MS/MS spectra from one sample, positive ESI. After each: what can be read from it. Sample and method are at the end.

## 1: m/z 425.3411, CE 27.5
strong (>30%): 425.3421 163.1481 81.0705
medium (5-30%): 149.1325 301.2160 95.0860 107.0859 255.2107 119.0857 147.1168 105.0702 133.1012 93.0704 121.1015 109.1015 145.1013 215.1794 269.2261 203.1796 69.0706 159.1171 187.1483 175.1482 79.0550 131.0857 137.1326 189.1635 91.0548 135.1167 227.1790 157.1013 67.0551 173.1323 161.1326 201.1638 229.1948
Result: The ion is C29H45O2+. Likely class: Prenol lipids.
Peak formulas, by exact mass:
  67.0551 C5H7+
  69.0706 C5H9+
  79.0550 C6H7+
  81.0705 C6H9+
  91.0548 C7H7+
  93.0704 C7H9+
  95.0860 C7H11+
  105.0702 C8H9+
  107.0859 C8H11+
  109.1015 C8H13+
  119.0857 C9H11+
  121.1015 C9H13+
  131.0857 C10H11+
  133.1012 C10H13+
  135.1167 C10H15+
  137.1326 C10H17+
  145.1013 C11H13+
  147.1168 C11H15+
  149.1325 C11H17+
  157.1013 C12H13+
  159.1171 C12H15+
  161.1326 C12H17+
  163.1481 C12H19+
  173.1323 C13H17+
  175.1482 C13H19+
  187.1483 C14H19+
  189.1635 C14H21+
  201.1638 C15H21+
  203.1796 C15H23+
  215.1794 C16H23+
  227.1790 C17H23+ (loss of C12H22O2)
  229.1948 C17H25+ (loss of C12H20O2)
  255.2107 C19H27+ (loss of C10H18O2)
  269.2261 C20H29+ (loss of C9H16O2)
  301.2160 C20H29O2+ (loss of C9H16)
  425.3421 C29H45O2+ (precursor)

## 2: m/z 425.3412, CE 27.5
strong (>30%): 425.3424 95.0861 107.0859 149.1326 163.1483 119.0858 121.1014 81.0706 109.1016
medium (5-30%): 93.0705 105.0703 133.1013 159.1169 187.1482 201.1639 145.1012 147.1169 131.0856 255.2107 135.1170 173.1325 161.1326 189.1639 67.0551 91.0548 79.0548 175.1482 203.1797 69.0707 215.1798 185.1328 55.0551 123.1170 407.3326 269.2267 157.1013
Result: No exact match. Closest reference: methyl betulonate, C=C(C)C1CCC2(C(=O)OC)CCC3(C)C(CCC4C5(C)CCC(=O)C(C)(C)C5CCC43C)C12 ([M+H-H2O]+ 451.3571), shifted by -26.0157 (-C2H2). 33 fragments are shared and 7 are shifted. Ion formula C29H45O2+.
Peak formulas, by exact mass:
  55.0551 C4H7+
  67.0551 C5H7+
  69.0707 C5H9+
  79.0548 C6H7+
  81.0706 C6H9+
  91.0548 C7H7+
  93.0705 C7H9+
  95.0861 C7H11+
  105.0703 C8H9+
  107.0859 C8H11+
  109.1016 C8H13+
  119.0858 C9H11+
  121.1014 C9H13+
  123.1170 C9H15+
  131.0856 C10H11+
  133.1013 C10H13+
  135.1170 C10H15+
  145.1012 C11H13+
  147.1169 C11H15+
  149.1326 C11H17+
  157.1013 C12H13+
  159.1169 C12H15+
  161.1326 C12H17+
  163.1483 C12H19+
  173.1325 C13H17+
  175.1482 C13H19+
  185.1328 C14H17+
  187.1482 C14H19+
  189.1639 C14H21+
  201.1639 C15H21+
  203.1797 C15H23+
  215.1798 C16H23+
  255.2107 C19H27+ (loss of C10H18O2)
  425.3424 C29H45O2+ (precursor)

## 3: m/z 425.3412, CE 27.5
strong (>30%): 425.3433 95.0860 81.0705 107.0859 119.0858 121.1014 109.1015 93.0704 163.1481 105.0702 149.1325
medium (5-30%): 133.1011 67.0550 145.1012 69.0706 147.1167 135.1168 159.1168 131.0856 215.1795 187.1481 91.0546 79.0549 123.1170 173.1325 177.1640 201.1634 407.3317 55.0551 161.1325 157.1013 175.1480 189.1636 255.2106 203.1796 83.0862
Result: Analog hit: methyl betulonate | C=C(C)C1CCC2(C(=O)OC)CCC3(C)C(CCC4C5(C)CCC(=O)C(C)(C)C5CCC43C)C12 | [M+H-H2O]+ | delta -26.0157 | -C2H2. (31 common, 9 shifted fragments) That gives C29H45O2+.
Peak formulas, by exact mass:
  55.0551 C4H7+
  67.0550 C5H7+
  69.0706 C5H9+
  79.0549 C6H7+
  81.0705 C6H9+
  83.0862 C6H11+
  91.0546 C7H7+
  93.0704 C7H9+
  95.0860 C7H11+
  105.0702 C8H9+
  107.0859 C8H11+
  109.1015 C8H13+
  119.0858 C9H11+
  121.1014 C9H13+
  123.1170 C9H15+
  131.0856 C10H11+
  133.1011 C10H13+
  135.1168 C10H15+
  145.1012 C11H13+
  147.1167 C11H15+
  149.1325 C11H17+
  157.1013 C12H13+
  159.1168 C12H15+
  161.1325 C12H17+
  163.1481 C12H19+
  173.1325 C13H17+
  175.1480 C13H19+
  177.1640 C13H21+
  187.1481 C14H19+
  189.1636 C14H21+
  201.1634 C15H21+
  203.1796 C15H23+
  215.1795 C16H23+
  255.2106 C19H27+ (loss of C10H18O2)
  425.3433 C29H45O2+ (precursor)

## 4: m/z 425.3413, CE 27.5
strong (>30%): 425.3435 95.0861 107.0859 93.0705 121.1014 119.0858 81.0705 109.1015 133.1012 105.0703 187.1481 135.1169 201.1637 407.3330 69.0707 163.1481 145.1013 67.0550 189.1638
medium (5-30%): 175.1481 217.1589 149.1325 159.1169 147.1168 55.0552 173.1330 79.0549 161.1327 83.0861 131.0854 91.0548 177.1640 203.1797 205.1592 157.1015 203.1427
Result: Level 3: related to the [M+H]+ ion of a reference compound, CC(=CCCC(C)C1CCC2(C)C3=CCC4C(C)(C)C(=O)CCC4(C)C3CCC12C)C(=O)O, with -CH2O (-30.0106 Da). 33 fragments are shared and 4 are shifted. Ion C29H45O2+, neutral C29H44O2. The link is tentative.
Peak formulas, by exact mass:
  55.0552 C4H7+
  67.0550 C5H7+
  69.0707 C5H9+
  79.0549 C6H7+
  81.0705 C6H9+
  83.0861 C6H11+
  91.0548 C7H7+
  93.0705 C7H9+
  95.0861 C7H11+
  105.0703 C8H9+
  107.0859 C8H11+
  109.1015 C8H13+
  119.0858 C9H11+
  121.1014 C9H13+
  131.0854 C10H11+
  133.1012 C10H13+
  135.1169 C10H15+
  145.1013 C11H13+
  147.1168 C11H15+
  149.1325 C11H17+
  159.1169 C12H15+
  161.1327 C12H17+
  163.1481 C12H19+
  173.1330 C13H17+
  175.1481 C13H19+
  177.1640 C13H21+
  187.1481 C14H19+
  189.1638 C14H21+
  201.1637 C15H21+
  203.1797 C15H23+
  205.1592 C14H21O+
  217.1589 C15H21O+
  425.3435 C29H45O2+ (precursor)

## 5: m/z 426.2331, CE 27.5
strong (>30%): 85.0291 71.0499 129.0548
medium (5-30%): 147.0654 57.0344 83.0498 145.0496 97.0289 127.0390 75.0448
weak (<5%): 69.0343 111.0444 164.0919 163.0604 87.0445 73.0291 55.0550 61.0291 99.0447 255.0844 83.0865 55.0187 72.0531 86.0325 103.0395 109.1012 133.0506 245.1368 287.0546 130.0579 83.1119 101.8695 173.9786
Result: Likely formula C18H32O10 ([M+NH4]+, ion C18H36NO10+). Likely class: Fatty Acyls.
Possible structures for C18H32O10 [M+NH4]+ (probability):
  CCC=CCCOC1OC(COC2OC(C)C(O)C(O)C2O)C(O)C(O)C1O 17%
  not listed 83%
Peak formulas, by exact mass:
  57.0344 C3H5O+
  69.0343 C4H5O+
  71.0499 C4H7O+
  75.0448 C3H7O2+
  83.0498 C5H7O+
  85.0291 C4H5O2+
  97.0289 C5H5O2+
  111.0444 C6H7O2+
  127.0390 C6H7O3+
  129.0548 C6H9O3+
  145.0496 C6H9O4+
  147.0654 C6H11O4+

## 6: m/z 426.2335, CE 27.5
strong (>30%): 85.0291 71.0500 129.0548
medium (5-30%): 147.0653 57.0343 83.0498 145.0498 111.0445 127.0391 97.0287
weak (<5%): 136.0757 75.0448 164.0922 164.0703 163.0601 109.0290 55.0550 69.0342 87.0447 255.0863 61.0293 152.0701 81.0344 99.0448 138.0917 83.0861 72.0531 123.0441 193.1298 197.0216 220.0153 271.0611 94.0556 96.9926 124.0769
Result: Likely formula C18H32O10 ([M+NH4]+, ion C18H36NO10+). Likely class: Fatty Acyls.
Possible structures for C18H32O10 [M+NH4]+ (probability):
  CCC=CCCOC1OC(COC2OC(C)C(O)C(O)C2O)C(O)C(O)C1O 17%
  not listed 83%
Peak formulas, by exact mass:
  57.0343 C3H5O+
  71.0500 C4H7O+
  75.0448 C3H7O2+
  83.0498 C5H7O+
  85.0291 C4H5O2+
  97.0287 C5H5O2+
  111.0445 C6H7O2+
  127.0391 C6H7O3+
  129.0548 C6H9O3+
  145.0498 C6H9O4+
  147.0653 C6H11O4+
  164.0922 C6H14NO4+

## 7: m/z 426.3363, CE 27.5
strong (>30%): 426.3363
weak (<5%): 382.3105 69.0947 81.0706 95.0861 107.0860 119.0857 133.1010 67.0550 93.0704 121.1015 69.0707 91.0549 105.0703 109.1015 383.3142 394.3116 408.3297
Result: The ion is C28H44NO2+.
Peak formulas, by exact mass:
  67.0550 C5H7+
  69.0707 C5H9+
  81.0706 C6H9+
  91.0549 C7H7+
  93.0704 C7H9+
  95.0861 C7H11+
  105.0703 C8H9+
  107.0860 C8H11+
  109.1015 C8H13+
  119.0857 C9H11+
  121.1015 C9H13+
  133.1010 C10H13+
  382.3105 C26H40NO+ (loss of C2H4O)
  394.3116 C27H40NO+ (loss of CH4O)
  426.3363 C28H44NO2+ (precursor)

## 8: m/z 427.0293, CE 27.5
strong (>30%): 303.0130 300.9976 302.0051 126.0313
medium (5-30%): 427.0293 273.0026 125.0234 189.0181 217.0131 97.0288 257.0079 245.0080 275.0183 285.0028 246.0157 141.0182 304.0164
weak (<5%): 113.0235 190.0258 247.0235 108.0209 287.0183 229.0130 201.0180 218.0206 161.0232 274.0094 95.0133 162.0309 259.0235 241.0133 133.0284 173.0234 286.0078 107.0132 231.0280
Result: Likely formula C20H10O11 ([M+H]+, ion C20H11O11+). Likely class: Tannins.
Possible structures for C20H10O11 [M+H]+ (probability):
  Eschweilenol a, O=c1oc2c(O)c(Oc3ccc(O)c(O)c3O)cc3c(=O)oc4c(O)c(O)cc1c4c23 20%
  not listed 80%
Peak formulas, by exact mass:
  247.0235 C12H7O6+ (loss of C8H4O5)
  275.0183 C13H7O7+ (loss of C7H4O4)
  427.0293 C20H11O11+ (precursor)

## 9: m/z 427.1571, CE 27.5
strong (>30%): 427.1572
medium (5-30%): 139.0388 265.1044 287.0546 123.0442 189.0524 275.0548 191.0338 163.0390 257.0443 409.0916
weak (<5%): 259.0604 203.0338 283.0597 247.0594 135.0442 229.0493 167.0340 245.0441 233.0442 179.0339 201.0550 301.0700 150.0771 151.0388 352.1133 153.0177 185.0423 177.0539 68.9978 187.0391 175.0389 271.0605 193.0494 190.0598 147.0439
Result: Likely formula C18H28O10 ([M+Na]+, ion C18H28NaO10+).
Peak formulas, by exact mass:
  68.9978 C3HO2+
  123.0442 C7H7O2+
  135.0442 C8H7O2+
  139.0388 C7H7O3+
  147.0439 C9H7O2+
  151.0388 C8H7O3+
  153.0177 C7H5O4+
  163.0390 C9H7O3+
  167.0340 C8H7O4+
  175.0389 C10H7O3+
  177.0539 C10H9O3+
  179.0339 C9H7O4+
  185.0423 C6H10NaO5+
  187.0391 C11H7O3+
  189.0524 C9H10NaO3+
  191.0338 C10H7O4+
  193.0494 C10H9O4+
  201.0550 C12H9O3+
  203.0338 C11H7O4+
  229.0493 C13H9O4+ (loss of C5H19NaO6)
  233.0442 C12H9O5+ (loss of C6H19NaO5)
  265.1044 C12H18NaO5+ (loss of C6H10O5)
  271.0605 C15H11O5+ (loss of C3H17NaO5)
  427.1572 C18H28NaO10+ (precursor)

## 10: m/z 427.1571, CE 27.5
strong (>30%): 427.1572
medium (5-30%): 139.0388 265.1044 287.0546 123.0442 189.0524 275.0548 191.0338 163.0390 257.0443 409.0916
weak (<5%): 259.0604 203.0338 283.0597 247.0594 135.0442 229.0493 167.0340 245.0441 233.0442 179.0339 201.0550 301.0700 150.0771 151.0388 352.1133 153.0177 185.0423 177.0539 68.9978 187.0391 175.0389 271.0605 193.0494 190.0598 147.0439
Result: Likely formula C18H28O10 ([M+Na]+, ion C18H28NaO10+).
Peak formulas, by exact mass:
  68.9978 C3HO2+
  123.0442 C7H7O2+
  135.0442 C8H7O2+
  139.0388 C7H7O3+
  147.0439 C9H7O2+
  151.0388 C8H7O3+
  153.0177 C7H5O4+
  163.0390 C9H7O3+
  167.0340 C8H7O4+
  175.0389 C10H7O3+
  177.0539 C10H9O3+
  179.0339 C9H7O4+
  185.0423 C6H10NaO5+
  187.0391 C11H7O3+
  189.0524 C9H10NaO3+
  191.0338 C10H7O4+
  193.0494 C10H9O4+
  201.0550 C12H9O3+
  203.0338 C11H7O4+
  229.0493 C13H9O4+ (loss of C5H19NaO6)
  233.0442 C12H9O5+ (loss of C6H19NaO5)
  265.1044 C12H18NaO5+ (loss of C6H10O5)
  271.0605 C15H11O5+ (loss of C3H17NaO5)
  427.1572 C18H28NaO10+ (precursor)

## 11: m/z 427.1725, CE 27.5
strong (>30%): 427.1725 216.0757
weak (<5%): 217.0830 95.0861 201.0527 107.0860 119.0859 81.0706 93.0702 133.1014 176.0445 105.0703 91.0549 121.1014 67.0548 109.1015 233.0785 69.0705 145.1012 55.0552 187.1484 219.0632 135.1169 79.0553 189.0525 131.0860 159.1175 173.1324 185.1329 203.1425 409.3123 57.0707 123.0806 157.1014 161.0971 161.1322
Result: Likely formula C22H28O7 ([M+Na]+, ion C22H28NaO7+).
Possible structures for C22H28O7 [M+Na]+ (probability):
  C=CCc1cc(OC)c(OC(C)C(O)c2cc(OC)c(O)c(OC)c2)c(OC)c1 14%
  C=CCc1c(OC)cc(OC(C)C(O)c2cc(OC)c(O)c(OC)c2)cc1OC 7%
  C=CCc1cc(OC)c(OC(C)C(O)c2cc(O)c(OC)c(OC)c2)c(OC)c1 6%
  not listed 73%
Peak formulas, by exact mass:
  55.0552 C4H7+
  67.0548 C5H7+
  69.0705 C5H9+
  79.0553 C6H7+
  81.0706 C6H9+
  91.0549 C7H7+
  93.0702 C7H9+
  95.0861 C7H11+
  105.0703 C8H9+
  107.0860 C8H11+
  109.1015 C8H13+
  119.0859 C9H11+
  121.1014 C9H13+
  133.1014 C10H13+
  135.1169 C10H15+
  145.1012 C11H13+
  187.1484 C14H19+
  189.0525 C9H10NaO3+
  201.0527 C10H10NaO3+
  216.0757 C11H13NaO3+•
  217.0830 C11H14NaO3+
  219.0632 C10H12NaO4+
  233.0785 C11H14NaO4+ (loss of C11H14O3)
  427.1725 C22H28NaO7+ (precursor)

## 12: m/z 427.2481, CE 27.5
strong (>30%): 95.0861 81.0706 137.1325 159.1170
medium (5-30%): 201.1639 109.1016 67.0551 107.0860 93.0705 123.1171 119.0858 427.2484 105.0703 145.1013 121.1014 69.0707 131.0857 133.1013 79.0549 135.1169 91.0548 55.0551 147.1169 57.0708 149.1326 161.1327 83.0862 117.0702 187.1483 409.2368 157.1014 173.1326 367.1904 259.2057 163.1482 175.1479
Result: Level 4: C26H35O5+.
Peak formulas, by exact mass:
  55.0551 C4H7+
  57.0708 C4H9+
  67.0551 C5H7+
  69.0707 C5H9+
  79.0549 C6H7+
  81.0706 C6H9+
  83.0862 C6H11+
  91.0548 C7H7+
  93.0705 C7H9+
  95.0861 C7H11+
  105.0703 C8H9+
  107.0860 C8H11+
  109.1016 C8H13+
  117.0702 C9H9+
  119.0858 C9H11+
  121.1014 C9H13+
  123.1171 C9H15+
  131.0857 C10H11+
  133.1013 C10H13+
  135.1169 C10H15+
  137.1325 C10H17+
  145.1013 C11H13+
  147.1169 C11H15+
  149.1326 C11H17+
  157.1014 C12H13+
  159.1170 C12H15+
  161.1327 C12H17+
  163.1482 C12H19+
  173.1326 C13H17+
  175.1479 C13H19+
  187.1483 C14H19+
  201.1639 C15H21+
  259.2057 C18H27O+ (loss of C8H8O4)
  367.1904 C23H27O4+ (loss of C3H8O)
  409.2368 C26H33O4+ (loss of H2O)
  427.2484 C26H35O5+ (precursor)

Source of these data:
Study organism: Callistemon rigidus
Mass spectrometer: Q Exactive
Title: Reference metabolome of Callistemon rigidus, several tissues, redundant spectra removed
